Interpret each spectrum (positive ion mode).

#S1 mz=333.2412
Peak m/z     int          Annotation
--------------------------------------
55.0182      219          C3H3O+
55.0546      290          C4H7+
67.0546      563          C5H7+
79.0545      515          C6H7+
81.0701      289          C6H9+
91.0545      999          C7H7+
95.0495      500          C6H7O+
103.0546     202          C8H7+
105.0702     469          C8H9+
115.0544     274          C9H7+
117.0702     219          C9H9+
119.0858     212          C9H11+
128.0627     232          C10H8+•
315.1967     207
Result: Ion formula C21H33O3+; adduct and structure open. Eluted at 1.0 min. Collision energy 53.

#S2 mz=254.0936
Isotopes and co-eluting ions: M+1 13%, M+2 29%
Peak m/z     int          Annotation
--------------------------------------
65.0389      232          C5H5+
67.0546      395          C5H7+
111.0445     428          C6H7O2+
115.0546     299          C9H7+
125.0156     453          C7H6Cl+
129.0105     215          C6H6ClO+
138.9949     690          C7H4ClO+
139.0062     432
141.0703     946          C11H9+
142.0781     921          C11H10+•
149.0154     138          C9H6Cl+
162.0233     161          C10H7Cl+•
177.0470     999          C11H10Cl+
254.0950     436          C13H17ClNO2+ precursor
Result: Ion C13H17ClNO2+, likely [M+H]+ of C13H16ClNO2; structure open. Eluted at 1.0 min. Collision energy 53.
Possible structures for C13H16ClNO2 [M+H]+ (probability): 0.35 Cyclohexanone, 2-(2-chlorophenyl)-6-hydroxy-2-(methylamino), CNC1(c2ccccc2Cl)CCCC(O)C1=O | 0.12 CNC1(c2ccccc2Cl)CCC(O)CC1=O | 0.53 not listed

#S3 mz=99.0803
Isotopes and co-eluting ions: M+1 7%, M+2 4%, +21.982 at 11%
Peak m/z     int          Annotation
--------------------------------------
53.0391      615          C4H5+
59.9259      273
71.0494      381          C4H7O+
79.0545      857
81.0701      999          C6H9+
91.9524      445
99.0808      867          C6H11O+ precursor
Result: Ion C6H11O+, likely [M+H]+ of C6H10O; structure open. Eluted at 1.0 min. Collision energy 53.
Possible structures for C6H10O [M+H]+ (probability): 0.49 Methylpentynol, C#CC(C)(O)CC | 0.04 2-methylpent-4-yn-2-ol, C#CCC(C)(C)O | 0.47 not listed

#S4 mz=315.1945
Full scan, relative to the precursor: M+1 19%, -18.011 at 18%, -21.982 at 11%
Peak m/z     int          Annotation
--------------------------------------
59.0496      404          C3H7O+
79.0544      348          C6H7+
91.0545      954          C7H7+
105.0702     343          C8H9+
115.0543     434          C9H7+
117.0701     305          C9H9+
128.0624     673          C10H8+•
129.0702     587          C10H9+
141.0703     395          C11H9+
143.0857     285          C11H11+
153.0705     273          C12H9+
155.0858     315          C12H11+
297.1858     302          C20H25O2+
315.1971     999          C20H27O3+ precursor
Result: Ion formula C20H27O3+; adduct and structure open. May be an in-source fragment of S1. Eluted at 1.0 min. Collision energy 53.

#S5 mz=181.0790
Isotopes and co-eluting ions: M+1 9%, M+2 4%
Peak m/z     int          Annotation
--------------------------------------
53.0390      230          C4H5+
59.9906      289          CH2NS+
79.0545      811          C6H7+
91.0545      242          C7H7+
95.0493      685
98.9845      224
103.0545     616          C8H7+
105.0703     884          C8H9+
106.0653     386          C7H8N+
107.0494     286
107.0733     643          C7H9N+•
122.0968     734          C8H12N+
164.0535     999          C9H10NS+
181.0804     588          C9H13N2S+ precursor
Result: Ion formula C9H13N2S+; adduct and structure open. Likely class: Benzene and substituted derivatives. Possibly formed in the source. Eluted at 1.0 min. Collision energy 53.

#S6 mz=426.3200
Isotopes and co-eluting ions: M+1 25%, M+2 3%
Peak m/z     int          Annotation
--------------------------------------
55.0547      415          C4H7+
67.0546      486          C5H7+
79.0546      866          C6H7+
81.0701      732          C6H9+
91.0544      999          C7H7+
93.0700      490          C7H9+
95.0858      517          C7H11+
105.0704     935          C8H9+
119.0860     419          C9H11+
129.0702     407          C10H9+
131.0861     448          C10H11+
145.1015     407          C11H13+
355.2638     489          C24H35O2+
373.2748     690          C24H37O3+
Result: Level 3: C24H40O5 | [M+NH4]+ | cholic acid or isomer | CC(CCC(=O)O)C1CCC2C3C(O)CC4CC(O)CCC4(C)C3CC(O)C12C. Eluted at 1.1 min. Collision energy 53.

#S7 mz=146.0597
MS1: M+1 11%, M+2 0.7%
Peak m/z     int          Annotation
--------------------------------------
53.0392      30           C4H5+
62.9294      92
64.9276      123
75.0233      32
91.0545      99           C7H7+
91.9529      39
95.0495      109
105.0455     31
117.0574     32
119.0497     58           C8H7O+
123.9649     44
128.0497     676          C9H6N+
129.0451     107
146.0605     999          C9H8NO+ precursor
Result: Ion formula C9H8NO+; adduct and structure open. Possibly formed in the source. Eluted at 1.1 min. Collision energy 53.

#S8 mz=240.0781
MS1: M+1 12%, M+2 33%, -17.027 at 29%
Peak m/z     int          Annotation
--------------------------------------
115.0545     532          C9H7+
125.0156     350          C7H6Cl+
128.0624     372          C10H8+•
137.0156     137          C8H6Cl+
141.0702     999          C11H9+
142.0781     682          C11H10+•
152.0624     213          C12H8+•
163.0312     241          C10H8Cl+
170.0730     173          C9H13ClN+
177.0470     336          C11H10Cl+
179.0262     247          C10H8ClO+
205.0420     385          C12H10ClO+
223.0525     493          C12H12ClO2+
240.0789     248          C12H15ClNO2+ precursor
Result: Ion formula C12H15ClNO2+; adduct and structure open. Eluted at 1.1 min. Collision energy 53.

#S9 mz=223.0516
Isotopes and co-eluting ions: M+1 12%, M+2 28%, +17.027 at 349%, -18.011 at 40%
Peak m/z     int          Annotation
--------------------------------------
102.0467     201          C8H6+•
115.0546     657          C9H7+
125.0156     314          C7H6Cl+
128.0624     429          C10H8+•
137.0157     162          C8H6Cl+
141.0703     999          C11H9+
142.0783     584          C11H10+•
152.0625     273          C12H8+•
163.0313     259          C10H8Cl+
170.0730     186          C12H10O+•
177.0471     258          C11H10Cl+
179.0263     203          C10H8ClO+
205.0419     192          C12H10ClO+
223.0525     145          C12H12ClO2+ precursor
Result: Ion formula C12H12ClO2+; adduct and structure open. Possibly an in-source product of S8. Eluted at 1.1 min. Collision energy 53.

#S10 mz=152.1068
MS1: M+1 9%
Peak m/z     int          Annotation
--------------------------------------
55.0548      110          C4H7+
58.0657      77           C3H8N+
65.0390      77           C5H5+
67.0546      134          C5H7+
79.0544      73           C6H7+
82.0653      104          C5H8N+
91.0545      108          C7H7+
94.0654      136          C6H8N+
96.0810      44           C6H10N+
107.0858     135          C8H11+
108.0811     248          C7H10N+
109.0890     151
124.1125     999          C8H14N+
152.1075     402          C9H14NO+ precursor
Result: Ion formula C9H14NO+; adduct and structure open. Eluted at 1.1 min. Collision energy 53.

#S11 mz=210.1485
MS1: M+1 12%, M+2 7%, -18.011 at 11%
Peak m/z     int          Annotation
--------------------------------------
59.0496      999          C3H7O+
91.0553      98           C7H7+
91.9523      133
94.0656      274          C6H8N+
107.0857     114          C8H11+
108.0813     400          C7H10N+
109.0890     251
110.0966     244          C7H12N+
118.0651     99
124.1125     517          C8H14N+
152.1072     792          C9H14NO+
197.8307     101
210.1488     487          C12H20NO2+ precursor
Result: Ion formula C12H20NO2+; adduct and structure open. Eluted at 1.1 min. Collision energy 53.

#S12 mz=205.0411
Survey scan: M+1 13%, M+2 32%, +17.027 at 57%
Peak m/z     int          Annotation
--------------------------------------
102.0467     76
115.0546     449          C9H7+
125.0156     132          C7H6Cl+
141.0703     999          C11H9+
142.0782     585          C11H10+•
149.0157     65           C9H6Cl+
152.0625     317          C12H8+•
162.0238     84
165.0105     104          C9H6ClO+
168.0573     108
169.0650     269          C12H9O+
170.0730     286          C12H10O+•
177.0471     191          C11H10Cl+
205.0420     673          C12H10ClO+ precursor
Result: Ion formula C12H10ClO+; adduct and structure open. Possibly formed in the source. Eluted at 1.1 min. Collision energy 53.

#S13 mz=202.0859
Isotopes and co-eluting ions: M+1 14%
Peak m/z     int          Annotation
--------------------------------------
128.0502     999          C9H6N+
143.0736     181          C10H9N+•
146.0606     458          C9H8NO+
156.0813     708          C11H10N+
184.0766     571          C12H10NO+
202.0873     172          C12H12NO2+ precursor
Result: Best formula C12H11NO2 as [M+H]+; not identified further. Eluted at 1.1 min. Collision energy 53.

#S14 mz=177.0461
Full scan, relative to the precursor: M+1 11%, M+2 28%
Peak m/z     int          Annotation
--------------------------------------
63.0234      27
65.0389      23
89.0390      48           C7H5+
91.0546      41           C7H7+
115.0545     292          C9H7+
125.0154     171          C7H6Cl+
141.0703     999          C11H9+
142.0782     692          C11H10+•
149.0160     63           C9H6Cl+
155.0606     20
159.0812     47
162.0235     98
169.0764     43
177.0474     262          C11H10Cl+ precursor
Result: Ion formula C11H10Cl+; adduct and structure open. Possibly formed in the source. Eluted at 1.2 min. Collision energy 53.

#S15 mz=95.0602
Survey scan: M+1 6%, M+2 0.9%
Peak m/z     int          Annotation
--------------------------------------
54.0344      999          C3H4N+
55.0422      53
65.9743      35
Result: Ion formula C5H7N2+; adduct and structure open. Eluted at 1.2 min. Collision energy 53.

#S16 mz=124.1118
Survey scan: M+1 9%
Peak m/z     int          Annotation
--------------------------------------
63.9325      154
67.0546      189          C5H7+
91.0541      206
107.0862     291          C8H11+
108.0812     526          C7H10N+
109.0891     482
124.1126     999          C8H14N+ precursor
Result: Ion formula C8H14N+; adduct and structure open. Eluted at 1.2 min. Collision energy 53.

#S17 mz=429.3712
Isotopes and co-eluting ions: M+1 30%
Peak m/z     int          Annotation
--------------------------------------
55.0547      131          C4H7+
57.0703      293          C4H9+
67.0545      247          C5H7+
71.0858      106          C5H11+
79.0545      190          C6H7+
81.0703      170          C6H9+
91.0545      440          C7H7+
105.0702     241          C8H9+
107.0859     125          C8H11+
137.0964     129          C9H13O+
149.0969     117          C10H13O+
163.1123     114          C11H15O+
165.0915     566          C10H13O2+
429.3741     999          C29H49O2+ precursor
Result: Ion formula C29H49O2+; adduct and structure open. Eluted at 1.2 min. Collision energy 53.
Possible structures for C29H48O2 [M+H]+ (probability): 0.36 Cc1c(C)c2c(c(C)c1O)C=CC(C)(CCCC(C)CCCC(C)CCCC(C)C)O2 | 0.10 CC(=CCC1=C(C)C(=O)C(C)=C(C)C1=O)CCCC(C)CCCC(C)CCCC(C)C | 0.54 not listed

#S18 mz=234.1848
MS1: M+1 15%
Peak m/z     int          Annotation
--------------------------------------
57.0704      152          C4H9+
91.0543      39           C7H7+
107.0494     114          C7H7O+
135.0687     27           C8H9NO+•
135.0807     42           C9H11O+
148.0761     35           C9H10NO+
149.0840     28           C9H11NO+•
162.0922     78           C10H12NO+
178.1233     147          C11H16NO+
188.1076     30
202.1229     28
204.1393     41           C13H18NO+
218.1543     58           C14H20NO+
234.1858     999          C15H24NO+ precursor
Result: Ion C15H24NO+, likely [M+H]+ of C15H23NO; structure open. Eluted at 1.2 min. Collision energy 53.
Possible structures for C15H23NO [M+H]+ (probability): 0.14 2,6-ditert-butyl-4-methanimidoylphenol, CC(C)(C)c1cc(C=N)cc(C(C)(C)C)c1O | 0.86 not listed

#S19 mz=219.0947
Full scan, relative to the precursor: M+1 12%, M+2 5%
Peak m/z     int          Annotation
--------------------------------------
53.0391      73           C4H5+
56.0500      999          C3H6N+
79.0545      295          C6H7+
91.0545      47           C7H7+
95.0494      207
103.0545     294          C8H7+
105.0452     46           C6H5N2+
105.0701     477          C8H9+
130.0655     119          C9H8N+
131.0734     74
137.0428     46           C8H9S+
160.0760     29
164.0533     452          C9H10NS+
219.0956     460          C12H15N2S+ precursor
Result: Ion C12H15N2S+, likely [M+H]+ of C12H14N2S; structure open. Eluted at 1.2 min. Collision energy 53.
Possible structures for C12H14N2S [M+H]+ (probability): 0.13 C#CCNC(=S)Nc1c(C)cccc1C (in silico) | 0.87 not listed

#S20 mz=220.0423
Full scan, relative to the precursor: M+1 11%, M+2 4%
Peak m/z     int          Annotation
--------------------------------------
56.0501      252          C3H6N+
57.0533      79
91.9499      59
106.0737     100
116.0627     61
119.0493     59           C8H7O+
128.0499     999          C9H6N+
129.0452     109
146.0605     732          C9H8NO+
165.0566     77
169.0761     52
174.0377     749          C10H8NS+
202.0328     151          C11H8NOS+
220.0435     318          C11H10NO2S+ precursor
Result: Ion formula C11H10NO2S+; adduct and structure open. Eluted at 1.2 min. Collision energy 53.

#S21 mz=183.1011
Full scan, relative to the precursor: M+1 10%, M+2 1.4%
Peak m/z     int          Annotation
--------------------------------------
53.0390      66           C4H5+
55.0548      102          C4H7+
67.0546      303          C5H7+
68.9974      299          C3HO2+
79.0541      87           C6H7+
81.0706      73           C6H9+
87.0079      124          C3H3O3+
91.0544      193          C7H7+
94.0495      58
94.9832      62
95.0495      108          C6H7O+
137.0965     62           C9H13O+
183.1021     999          C10H15O3+ precursor
Result: Ion formula C10H15O3+; adduct and structure open. Eluted at 1.3 min. Collision energy 53.

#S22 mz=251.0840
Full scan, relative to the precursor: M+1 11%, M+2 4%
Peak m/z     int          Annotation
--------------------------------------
55.0184      799          C3H3O+
91.0546      141          C7H7+
95.0494      159          C6H7O+
103.0547     100          C8H7+
104.0167     227          C3H6NOS+
121.0650     192          C8H9O+
133.0525     140          C8H7NO+•
136.0764     104          C8H10NO+
138.0911     119          C8H12NO+
147.0682     146          C9H9NO+•
148.0760     220          C9H10NO+
180.0485     214          C9H10NOS+
197.0748     631          C9H13N2OS+
251.0854     999          C12H15N2O2S+ precursor
Result: Ion C12H15N2O2S+, likely [M+H]+ of C12H14N2O2S; structure open. Eluted at 1.3 min. Collision energy 53.
Possible structures for C12H14N2O2S [M+H]+ (probability): 0.08 Cc1cc(O)cc(C)c1N=C1NC(=O)CCS1 (in silico) | 0.05 Cc1ccc(O)c(C)c1NC1=NC(=O)CCS1 (in silico) | 0.87 not listed

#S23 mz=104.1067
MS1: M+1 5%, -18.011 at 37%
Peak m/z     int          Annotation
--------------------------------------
58.0656      156          C3H8N+
60.0812      233          C3H10N+
72.9929      32
104.1073     999          C5H14NO+ precursor
Result: Ion formula C5H14NO+; adduct and structure open. Eluted at 1.3 min. Collision energy 53.

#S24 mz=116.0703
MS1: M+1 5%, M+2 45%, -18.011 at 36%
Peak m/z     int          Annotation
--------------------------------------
54.9281      147
55.0547      480          C4H7+
58.0656      841          C3H8N+
59.0497      183          C3H7O+
59.0733      338
72.0810      999          C4H10N+
91.0545      412
95.0494      313
105.0893     161
Result: Ion formula C5H10NO2+; adduct and structure open. Eluted at 1.3 min. Collision energy 53.
Possible structures for C5H10NO2 [M]+ (probability): 0.13 C[N+](C)(C)C(=O)C=O (in silico) | 0.05 C[N+]1(C)CC1C(=O)O (in silico) | 0.04 C[N+](C)(C)C1OC1=O (in silico) | 0.04 3,3-dimethyl-1,3-oxazolidin-3-ium-2-one, C[N+]1(C)CCOC1=O | 0.74 not listed

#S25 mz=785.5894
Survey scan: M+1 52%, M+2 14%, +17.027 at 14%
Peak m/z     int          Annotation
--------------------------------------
55.0547      467          C4H7+
67.0546      809          C5H7+
79.0545      735          C6H7+
81.0702      707          C6H9+
91.0546      999          C7H7+
93.0702      629          C7H9+
95.0496      290          C6H7O+
95.0858      409          C7H11+
105.0702     799          C8H9+
107.0859     357          C8H11+
119.0859     410          C9H11+
133.1018     179          C10H13+
357.2805     357          C24H37O2+
785.5929     296          C48H81O8+ precursor
Result: Tentative composition C48H81O8+. Eluted at 1.3 min. Collision energy 53.
Possible structures for C24H40O4 [2M+H]+ (probability): 0.10 Hyodeoxycholic acid, CC(CCC(=O)O)C1CCC2C3CC(O)C4CC(O)CCC4(C)C3CCC12C | 0.09 ChenoDeoxyCholic acid, CC(CCC(=O)O)C1CCC2C3C(O)CC4CC(O)CCC4(C)C3CCC12C | 0.06 CC(CCC(=O)O)C1CCC2C3CCC4CC(O)CCC4(C)C3C(O)CC12C | 0.04 3beta,4beta-Dihydroxy-5beta-cholan-24-oic acid, CC(CCC(=O)O)C1CCC2C3CCC4C(O)C(O)CCC4(C)C3CCC12C | 0.71 not listed

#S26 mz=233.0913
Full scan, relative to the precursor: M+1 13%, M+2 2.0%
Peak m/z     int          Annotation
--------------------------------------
73.0286      32           C3H5O2+
79.0545      112          C6H7+
89.0389      107          C7H5+
91.0545      330          C7H7+
95.0494      44           C6H7O+
106.0654     135          C7H8N+
109.0653     34           C7H9O+
116.0498     181          C8H6N+
117.0575     37
118.0655     209          C8H8N+
134.0609     60           C8H8NO+
144.0448     139          C9H6NO+
161.0715     999          C9H9N2O+
233.0928     606          C12H13N2O3+ precursor
Result: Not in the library, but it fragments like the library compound (O=C(O)CCn1cnc2ccccc2c1=O) offset by +14.0157 = +CH2. 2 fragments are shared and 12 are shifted. Ion C12H13N2O3+, neutral C12H12N2O3. Suggests one more CH2 (methylated form or homolog). Treat the relationship as a lead only. Eluted at 1.4 min. Collision energy 53.

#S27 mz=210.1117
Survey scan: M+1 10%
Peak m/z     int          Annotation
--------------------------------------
79.0543      303          C6H7+
91.0545      129          C7H7+
94.0656      360          C6H8N+
106.0655     181          C7H8N+
107.0733     265          C7H9N+•
108.0810     508          C7H10N+
120.0811     119          C8H10N+
121.0889     622          C8H11N+•
122.0968     806          C8H12N+
152.0706     463          C8H10NO2+
164.1075     362          C10H14NO+
166.0871     534          C9H12NO2+
168.1026     383          C9H14NO2+
210.1130     999          C11H16NO3+ precursor
Result: Ion C11H16NO3+, likely [M+H]+ of C11H15NO3; structure open. Eluted at 1.4 min. Collision energy 53.

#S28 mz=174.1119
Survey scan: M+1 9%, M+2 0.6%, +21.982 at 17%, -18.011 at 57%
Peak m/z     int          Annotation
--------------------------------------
66.0858      17
72.0447      999          C3H6NO+
91.0546      39
91.9504      43
103.8521     21
128.0496     119
128.1074     398          C7H14NO+
128.9397     21
129.0448     28
144.0805     22
146.0606     149
156.1022     160          C8H14NO2+
Result: Ion formula C8H16NO3+; adduct and structure open. Eluted at 1.4 min. Collision energy 53.

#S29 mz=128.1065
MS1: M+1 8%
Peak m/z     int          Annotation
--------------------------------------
72.0447      999          C3H6NO+
91.9494      283
91.9542      106
128.1075     603          C7H14NO+ precursor
Result: Ion formula C7H14NO+; adduct and structure open. Eluted at 1.4 min. Collision energy 53.

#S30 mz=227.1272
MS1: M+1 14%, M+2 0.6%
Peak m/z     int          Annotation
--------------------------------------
53.0390      65           C4H5+
55.0182      41           C3H3O+
55.0547      999          C4H7+
59.0495      77           C3H7O+
69.0701      54           C5H9+
79.0544      161          C6H7+
81.0701      172          C6H9+
83.0494      492          C5H7O+
99.0807      49           C6H11O+
101.0599     169          C5H9O2+
111.0443     337          C6H7O2+
129.0550     220          C6H9O3+
147.0658     27
227.1283     728          C12H19O4+ precursor
Result: Ion formula C12H19O4+; adduct and structure open. Eluted at 1.5 min. Collision energy 53.

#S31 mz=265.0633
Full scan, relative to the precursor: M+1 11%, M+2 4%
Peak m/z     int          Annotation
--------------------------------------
55.0183      999          C3H3O+
73.0286      127          C3H5O2+
79.0545      52           C6H7+
95.0495      78           C6H7O+
104.0498     587          C7H6N+
106.0654     55           C7H8N+
121.0109     281          C7H5S+
134.0606     72           C8H8NO+
148.0219     471          C8H6NS+
159.0552     41           C9H7N2O+
176.0169     647          C9H6NOS+
193.0436     571          C9H9N2OS+
247.0545     295          C12H11N2O2S+
265.0648     732          C12H13N2O3S+ precursor
Result: Ion C12H13N2O3S+, likely [M+H]+ of C12H12N2O3S; structure open. Eluted at 1.5 min. Collision energy 53.

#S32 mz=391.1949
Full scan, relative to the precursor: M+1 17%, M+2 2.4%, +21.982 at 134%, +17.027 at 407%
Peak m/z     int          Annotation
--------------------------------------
53.0390      61           C4H5+
55.0547      999          C4H7+
59.0495      154          C3H7O+
79.0545      81           C6H7+
81.0703      93           C6H9+
83.0493      335          C5H7O+
99.0807      68           C6H11O+
101.0600     269          C5H9O2+
111.0443     235          C6H7O2+
129.0549     171          C6H9O3+
227.1279     244          C12H19O4+
245.1389     164          C12H21O5+
263.1499     46           C12H23O6+
373.1852     120
Result: Tentative composition C18H31O9+. Eluted at 1.5 min. Collision energy 53.
Possible structures for C18H30O9 [M+H]+ (probability): 0.39 CCC(CO)(COC(=O)CCCCC(=O)O)COC(=O)CCCCC(=O)O | 0.61 not listed

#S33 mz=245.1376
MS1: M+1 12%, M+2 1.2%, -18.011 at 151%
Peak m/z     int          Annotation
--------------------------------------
53.0390      73           C4H5+
55.0547      999          C4H7+
57.0339      54           C3H5O+
59.0496      208          C3H7O+
71.0493      53           C4H7O+
79.0546      95           C6H7+
81.0701      88           C6H9+
83.0493      358          C5H7O+
99.0807      52           C6H11O+
101.0601     319          C5H9O2+
111.0442     206          C6H7O2+
129.0553     149          C6H9O3+
147.0651     75           C6H11O4+
245.1388     409          C12H21O5+ precursor
Result: Tentative composition C12H21O5+. May be an in-source fragment of S32. Eluted at 1.5 min. Collision energy 53.

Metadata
Organism: Rattus norvegicus
Acquired on: Thermo Q Exactive Orbitrap
This injection: material: serum; health: chronic social isolation (depression model); time: 3 weeks treatment; treatment: vehicle (saline); chromatography: HILIC; SeQuant ZIC-HILIC (150 x 2.1mm,5um); group: Chronic social isolation
Data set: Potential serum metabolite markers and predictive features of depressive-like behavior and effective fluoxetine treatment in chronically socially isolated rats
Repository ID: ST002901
